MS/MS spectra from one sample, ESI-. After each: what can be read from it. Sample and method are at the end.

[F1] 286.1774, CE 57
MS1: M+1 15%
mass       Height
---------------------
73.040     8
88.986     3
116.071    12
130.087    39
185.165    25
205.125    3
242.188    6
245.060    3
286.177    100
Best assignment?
Likely formula C13H25N3O4 ([M-H]-, ion C13H24N3O4-). Confidence 0.99. RT 140 s.
Peak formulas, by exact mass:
- 286.177: C13H24N3O4- (precursor)
- 242.188: C12H24N3O2- (loss of CO2)
- 185.165: C10H21N2O-
- 130.087: C6H12NO2-
- 116.071: C5H10NO2-
- 88.986: C2HO4-
- 73.040: C2H5N2O-
Candidates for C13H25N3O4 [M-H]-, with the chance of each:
- Gly-Val-Leu, CC(C)CC(NC(=O)C(NC(=O)CN)C(C)C)C(=O)O 5%
- Gly-Val-Ile, CCC(C)C(NC(=O)C(NC(=O)CN)C(C)C)C(=O)O 5%
- other 90%

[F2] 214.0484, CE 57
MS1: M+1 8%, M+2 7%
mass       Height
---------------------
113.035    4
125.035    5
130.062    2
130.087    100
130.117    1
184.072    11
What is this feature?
Unknown. RT 139 s.

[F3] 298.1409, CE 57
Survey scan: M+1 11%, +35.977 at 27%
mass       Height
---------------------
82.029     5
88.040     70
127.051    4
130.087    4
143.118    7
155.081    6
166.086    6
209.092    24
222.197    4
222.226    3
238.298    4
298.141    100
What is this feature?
Composition C13H20N3O5-; not identified further. Confidence 1.00. RT 127 s.
Peak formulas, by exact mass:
- 298.141: C13H20N3O5- (precursor)
- 209.092: C10H13N2O3- (loss of C3H7NO2)
- 166.086: C9H12NO2-
- 155.081: C7H11N2O2-
- 143.118: C7H15N2O-
- 130.087: C6H12NO2-
- 127.051: C5H7N2O2-
- 88.040: C3H6NO2-
- 82.029: C4H4NO-

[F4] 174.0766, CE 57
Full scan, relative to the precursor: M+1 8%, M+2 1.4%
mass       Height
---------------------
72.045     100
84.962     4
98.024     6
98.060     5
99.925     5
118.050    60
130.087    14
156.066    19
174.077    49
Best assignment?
Composition C7H12NO4-; not identified further. Likely class: Carboxylic acids and derivatives. Confidence 1.00. RT 124 s.
Peak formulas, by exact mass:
- 174.077: C7H12NO4- (precursor)
- 156.066: C7H10NO3- (loss of H2O)
- 130.087: C6H12NO2- (loss of CO2)
- 118.050: C4H8NO3- (loss of C3H4O)
- 98.060: C5H8NO- (loss of C2H4O3)
- 98.024: C4H4NO2- (loss of C3H8O2)
- 72.045: C3H6NO-

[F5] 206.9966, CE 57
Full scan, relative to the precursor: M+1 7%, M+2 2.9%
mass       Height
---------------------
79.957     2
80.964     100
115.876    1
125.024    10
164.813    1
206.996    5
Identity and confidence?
Composition C6H7O6S-; not identified further. Confidence 1.00. RT 124 s.
Peak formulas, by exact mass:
- 206.996: C6H7O6S- (precursor)
- 125.024: C6H5O3- (loss of H2O3S)
- 80.964: HO3S-

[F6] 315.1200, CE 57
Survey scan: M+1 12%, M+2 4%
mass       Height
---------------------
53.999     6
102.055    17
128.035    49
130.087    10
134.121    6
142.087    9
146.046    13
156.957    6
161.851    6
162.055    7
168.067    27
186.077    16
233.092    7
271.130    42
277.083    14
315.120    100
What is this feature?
Likely formula C13H20N2O7 ([M-H]-, ion C13H19N2O7-). Likely class: Carboxylic acids and derivatives. Confidence 0.94. RT 133 s.
Peak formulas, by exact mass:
- 315.120: C13H19N2O7- (precursor)
- 271.130: C12H19N2O5- (loss of CO2)
- 233.092: C12H13N2O3- (loss of CH6O4)
- 186.077: C8H12NO4-
- 168.067: C8H10NO3-
- 162.055: C9H8NO2-
- 146.046: C5H8NO4-
- 142.087: C7H12NO2-
- 130.087: C6H12NO2-
- 128.035: C5H6NO3-
- 102.055: C4H8NO2-
- 53.999: C2NO-
Candidates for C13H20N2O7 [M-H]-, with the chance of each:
- CC(=O)C(=O)NC(C(=O)NC(CCC(=O)O)C(=O)O)C(C)C (in silico) 11%
- other 89%

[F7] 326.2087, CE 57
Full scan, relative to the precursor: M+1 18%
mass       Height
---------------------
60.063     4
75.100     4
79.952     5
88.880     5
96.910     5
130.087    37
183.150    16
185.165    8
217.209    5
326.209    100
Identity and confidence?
Likely formula C16H29N3O4 ([M-H]-, ion C16H28N3O4-). Confidence 0.95. RT 127 s.
Peak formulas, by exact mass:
- 326.209: C16H28N3O4- (precursor)
- 185.165: C10H21N2O-
- 183.150: C10H19N2O-
- 130.087: C6H12NO2-
Candidates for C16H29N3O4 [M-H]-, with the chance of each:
- Diprotin B, CC(C)CC(NC(=O)C1CCCN1C(=O)C(N)C(C)C)C(=O)O 12%
- CCC(C)C(NC(=O)C1CCCN1C(=O)C(N)C(C)C)C(=O)O 4%
- other 84%

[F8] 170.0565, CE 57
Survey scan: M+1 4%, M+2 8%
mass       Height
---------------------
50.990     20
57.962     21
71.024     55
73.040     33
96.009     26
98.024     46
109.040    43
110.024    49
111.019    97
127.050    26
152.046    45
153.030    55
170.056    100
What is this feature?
Composition C6H8N3O3-; not identified further. Likely class: Carboxylic acids and derivatives. Confidence 1.00. RT 124 s.
Peak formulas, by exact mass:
- 170.056: C6H8N3O3- (precursor)
- 153.030: C6H5N2O3- (loss of NH3)
- 152.046: C6H6N3O2- (loss of H2O)
- 127.050: C5H7N2O2- (loss of HNCO)
- 111.019: C4H3N2O2- (loss of C2H5NO)
- 110.024: C5H4NO2- (loss of CH4N2O)
- 109.040: C5H5N2O- (loss of CH3NO2)
- 98.024: C4H4NO2- (loss of C2H4N2O)
- 96.009: C4H2NO2- (loss of C2H6N2O)
- 73.040: C2H5N2O- (loss of C4H3NO2)
- 71.024: C2H3N2O- (loss of C4H5NO2)

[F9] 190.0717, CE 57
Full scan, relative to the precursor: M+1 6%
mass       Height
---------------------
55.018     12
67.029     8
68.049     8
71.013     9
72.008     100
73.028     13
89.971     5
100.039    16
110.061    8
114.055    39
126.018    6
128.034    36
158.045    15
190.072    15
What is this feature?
Likely formula C7H13NO5 ([M-H]-, ion C7H12NO5-). Confidence 0.99. RT 128 s.
Peak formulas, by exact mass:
- 190.072: C7H12NO5- (precursor)
- 158.045: C6H8NO4- (loss of CH4O)
- 128.034: C5H6NO3- (loss of C2H6O2)
- 126.018: C5H4NO3- (loss of C2H8O2)
- 114.055: C5H8NO2- (loss of C2H4O3)
- 110.061: C6H8NO- (loss of CH4O4)
- 100.039: C4H6NO2- (loss of C3H6O3)
- 73.028: C3H5O2-
- 72.008: C2H2NO2-
- 71.013: C3H3O2-
- 68.049: C4H6N-
- 55.018: C3H3O-
Candidates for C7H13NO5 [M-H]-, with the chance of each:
- COC(=O)C(C)NC(CO)C(=O)O (in silico) 7%
- COC(=O)C(CO)NC(C)C(=O)O (in silico) 3%
- other 90%

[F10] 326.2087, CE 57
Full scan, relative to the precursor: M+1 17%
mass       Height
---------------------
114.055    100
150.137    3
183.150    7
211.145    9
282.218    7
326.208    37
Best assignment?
Likely formula C16H29N3O4 ([M-H]-, ion C16H28N3O4-). Likely class: Carboxylic acids and derivatives. Confidence 0.99. RT 140 s.
Peak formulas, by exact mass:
- 326.208: C16H28N3O4- (precursor)
- 282.218: C15H28N3O2- (loss of CO2)
- 211.145: C11H19N2O2-
- 183.150: C10H19N2O-
- 114.055: C5H8NO2-

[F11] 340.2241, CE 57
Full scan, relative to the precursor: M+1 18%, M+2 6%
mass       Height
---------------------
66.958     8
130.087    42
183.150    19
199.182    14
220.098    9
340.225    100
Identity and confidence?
Likely formula C17H31N3O4 ([M-H]-, ion C17H30N3O4-). Confidence 0.99. RT 121 s.
Peak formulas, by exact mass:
- 340.225: C17H30N3O4- (precursor)
- 199.182: C11H23N2O-
- 183.150: C10H19N2O-
- 130.087: C6H12NO2-

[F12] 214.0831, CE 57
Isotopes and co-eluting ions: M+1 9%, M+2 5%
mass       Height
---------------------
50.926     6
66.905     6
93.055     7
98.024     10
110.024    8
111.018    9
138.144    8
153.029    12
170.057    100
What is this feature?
Likely formula C8H13N3O4 ([M-H]-, ion C8H12N3O4-). Confidence 0.97. RT 122 s.
Peak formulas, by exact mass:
- 170.057: C6H8N3O3- (loss of C2H4O)
- 153.029: C6H5N2O3- (loss of C2H7NO)
- 111.018: C4H3N2O2-
- 110.024: C5H4NO2-
- 98.024: C4H4NO2-
- 93.055: C3H9O3-

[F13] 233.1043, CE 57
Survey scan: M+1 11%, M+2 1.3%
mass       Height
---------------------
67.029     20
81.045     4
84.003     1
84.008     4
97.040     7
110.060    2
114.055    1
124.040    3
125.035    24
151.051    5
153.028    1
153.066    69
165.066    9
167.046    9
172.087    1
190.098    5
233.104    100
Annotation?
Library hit: Cyclo(his-pro); C11H14N4O2; [M-H]-; O=C1NC(Cc2cnc[nH]2)C(=O)N2CCCC12. Compound class: Organic acids and derivatives > Carboxylic acids and derivatives. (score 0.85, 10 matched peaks). RT 126 s.
Peak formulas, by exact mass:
- 233.104: C11H13N4O2- (precursor)
- 190.098: C10H12N3O- (loss of HNCO)
- 165.066: C8H9N2O2- (loss of C3H4N2)
- 153.066: C7H9N2O2- (loss of C4H4N2)
- 151.051: C7H7N2O2- (loss of C4H6N2)
- 125.035: C5H5N2O2-
- 97.040: C4H5N2O-
- 84.008: C3H2NO2-
- 81.045: C4H5N2-
- 67.029: C3H3N2-

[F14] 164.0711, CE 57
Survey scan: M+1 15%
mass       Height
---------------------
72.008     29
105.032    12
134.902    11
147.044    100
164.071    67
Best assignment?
Likely formula C9H11NO2 ([M-H]-, ion C9H10NO2-). Confidence 0.98. RT 121 s.
Peak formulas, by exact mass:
- 164.071: C9H10NO2- (precursor)
- 147.044: C9H7O2- (loss of NH3)
- 105.032: C7H5O- (loss of C2H5NO)
- 72.008: C2H2NO2- (loss of C7H8)
Candidates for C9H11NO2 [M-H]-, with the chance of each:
- Phenylalanine, NC(Cc1ccccc1)C(=O)O 41%
- other 59%

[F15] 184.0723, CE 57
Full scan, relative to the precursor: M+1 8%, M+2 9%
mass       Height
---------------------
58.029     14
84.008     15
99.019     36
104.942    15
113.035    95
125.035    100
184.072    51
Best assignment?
Likely formula C7H11N3O3 ([M-H]-, ion C7H10N3O3-). Likely class: Carboxylic acids and derivatives. Confidence 0.98. RT 120 s.
Peak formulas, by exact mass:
- 184.072: C7H10N3O3- (precursor)
- 125.035: C5H5N2O2- (loss of C2H5NO)
- 113.035: C4H5N2O2- (loss of C3H5NO)
- 99.019: C3H3N2O2- (loss of C4H7NO)
- 84.008: C3H2NO2-
- 58.029: C2H4NO-
Candidates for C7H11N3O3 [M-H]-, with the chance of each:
- 3-[(2S)-3,6-dioxopiperazin-2-yl]propanamide, NC(=O)CCC1NC(=O)CNC1=O (in silico) 15%
- 2-(5-methyl-3,6-dioxopiperazin-2-yl)acetamide, CC1NC(=O)C(CC(N)=O)NC1=O 3%
- other 82%

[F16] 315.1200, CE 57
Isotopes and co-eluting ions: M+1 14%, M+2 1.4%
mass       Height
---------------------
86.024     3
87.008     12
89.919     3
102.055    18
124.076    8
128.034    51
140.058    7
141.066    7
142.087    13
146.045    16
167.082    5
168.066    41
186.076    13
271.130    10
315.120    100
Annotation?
Composition C13H19N2O7-; not identified further. Likely class: Carboxylic acids and derivatives. Confidence 1.00. RT 127 s.
Peak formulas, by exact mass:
- 315.120: C13H19N2O7- (precursor)
- 271.130: C12H19N2O5- (loss of CO2)
- 186.076: C8H12NO4-
- 168.066: C8H10NO3-
- 167.082: C8H11N2O2-
- 146.045: C5H8NO4-
- 142.087: C7H12NO2-
- 141.066: C6H9N2O2-
- 128.034: C5H6NO3-
- 124.076: C7H10NO-
- 102.055: C4H8NO2-
- 87.008: C3H3O3-
- 86.024: C3H4NO2-

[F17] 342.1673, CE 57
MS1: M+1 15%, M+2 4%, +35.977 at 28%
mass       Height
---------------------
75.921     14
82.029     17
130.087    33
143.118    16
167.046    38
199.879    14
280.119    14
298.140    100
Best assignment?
Likely formula C15H25N3O6 ([M-H]-, ion C15H24N3O6-). Confidence 0.94. RT 128 s.
Peak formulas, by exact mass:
- 298.140: C13H20N3O5- (loss of C2H4O)
- 280.119: C14H18NO5- (loss of CH6N2O)
- 167.046: C7H7N2O3-
- 143.118: C7H15N2O-
- 130.087: C6H12NO2-
- 82.029: C4H4NO-
Candidates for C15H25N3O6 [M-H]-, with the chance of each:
- CCC(C)C(NC(=O)C(NC(=O)C1CCC(=O)N1)C(C)O)C(=O)O (in silico) 6%
- CC(C)CC(NC(=O)C(NC(=O)C1CCC(=O)N1)C(C)O)C(=O)O (in silico) 5%
- other 89%

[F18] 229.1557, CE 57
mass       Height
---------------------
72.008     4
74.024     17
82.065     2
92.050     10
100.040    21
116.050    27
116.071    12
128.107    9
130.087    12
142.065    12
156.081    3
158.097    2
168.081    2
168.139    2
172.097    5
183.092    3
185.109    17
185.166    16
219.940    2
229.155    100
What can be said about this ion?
Likely formula C11H22N2O3 ([M-H]-, ion C11H21N2O3-). Confidence 0.98. RT 130 s.
Peak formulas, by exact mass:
- 229.155: C11H21N2O3- (precursor)
- 185.166: C10H21N2O- (loss of CO2)
- 172.097: C8H14NO3- (loss of C3H7N)
- 168.139: C10H18NO- (loss of CH3NO2)
- 158.097: C11H12N- (loss of H9NO3)
- 130.087: C6H12NO2- (loss of C5H9NO)
- 128.107: C7H14NO-
- 116.071: C5H10NO2-
- 116.050: C8H6N-
- 100.040: C4H6NO2-
- 92.050: C6H6N-
- 82.065: C5H8N-
- 74.024: C2H4NO2-
- 72.008: C2H2NO2-
Candidates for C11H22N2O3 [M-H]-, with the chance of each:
- Valylleucine, CC(C)CC(NC(=O)C(N)C(C)C)C(=O)O 10%
- ValylIsoleucine, CCC(C)C(NC(=O)C(N)C(C)C)C(=O)O 6%
- 2-(3-aminopentanoylamino)-4-methylpentanoic acid, CCC(N)CC(=O)NC(CC(C)C)C(=O)O 3%
- other 81%

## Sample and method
MS platform: Thermo Q Exactive HF hybrid Orbitrap
This injection: material: bacterial growth medium; dose: 20 µM; run type: medium control; medium: Brain Heart Infusion; treatment: Tolterodinetartrate; sample source: bacterial growth media
Study: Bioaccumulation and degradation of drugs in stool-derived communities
